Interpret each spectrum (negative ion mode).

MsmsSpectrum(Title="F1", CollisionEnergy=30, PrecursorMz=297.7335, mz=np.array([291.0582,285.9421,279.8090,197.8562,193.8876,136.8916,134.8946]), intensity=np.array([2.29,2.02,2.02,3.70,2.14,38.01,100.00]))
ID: Not annotated. Elutes at 5.3 min.

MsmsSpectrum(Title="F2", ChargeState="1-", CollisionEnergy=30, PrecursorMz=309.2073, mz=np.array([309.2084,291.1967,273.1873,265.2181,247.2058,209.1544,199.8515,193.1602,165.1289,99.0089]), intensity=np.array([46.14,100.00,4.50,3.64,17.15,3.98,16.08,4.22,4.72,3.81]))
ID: Ion C18H29O4-, likely [M-H]- of C18H30O4; structure open. Elutes at 5.4 min.
Peaks:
309.2084 C18H29O4- precursor
291.1967 C18H27O3- loss of H2O
247.2058 C17H27O- loss of CH2O3
193.1602 C13H21O- loss of C5H8O3
165.1289 C11H17O- loss of C7H12O3

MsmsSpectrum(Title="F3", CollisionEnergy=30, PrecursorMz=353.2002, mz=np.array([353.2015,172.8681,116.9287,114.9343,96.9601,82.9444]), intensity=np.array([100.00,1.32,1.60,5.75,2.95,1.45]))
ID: Unassigned. Elutes at 5.4 min.

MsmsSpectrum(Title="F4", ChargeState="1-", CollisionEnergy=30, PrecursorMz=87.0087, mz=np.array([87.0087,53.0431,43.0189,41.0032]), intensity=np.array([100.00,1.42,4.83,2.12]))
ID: The ion is C3H3O3-. Elutes at 5.4 min.
Peaks:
87.0087 C3H3O3- precursor
43.0189 C2H3O- loss of CO2
41.0032 C2HO- loss of CH2O2

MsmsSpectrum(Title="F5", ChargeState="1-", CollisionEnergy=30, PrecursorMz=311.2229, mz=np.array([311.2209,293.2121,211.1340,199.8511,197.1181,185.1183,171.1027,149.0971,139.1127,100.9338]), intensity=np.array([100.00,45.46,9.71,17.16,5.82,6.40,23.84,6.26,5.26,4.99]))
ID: Ion C18H31O4-, likely [M-H]- of C18H32O4; structure open. Elutes at 5.4 min.
Possible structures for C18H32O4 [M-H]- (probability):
CCCCCC1OC1CC1OC1CCCCCCCC(=O)O, p=0.23
something else, p=0.77
Peaks:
311.2209 C18H31O4- precursor
293.2121 C18H29O3- loss of H2O
211.1340 C12H19O3- loss of C6H12O
197.1181 C11H17O3- loss of C7H14O
185.1183 C10H17O3- loss of C8H14O
171.1027 C9H15O3- loss of C9H16O
149.0971 C10H13O- loss of C8H18O3
139.1127 C9H15O- loss of C9H16O3

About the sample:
Source: Lacticaseibacillus casei
MS platform: Thermo Orbitrap Exploris 120
Run details: medium: MRS; genotype: wild type; time: 2 hours; treatment: hydrogen peroxide oxidative stress; method: negative ion mode, reversed phase; material: bacterial cells; dose: 1.5 mM
Title: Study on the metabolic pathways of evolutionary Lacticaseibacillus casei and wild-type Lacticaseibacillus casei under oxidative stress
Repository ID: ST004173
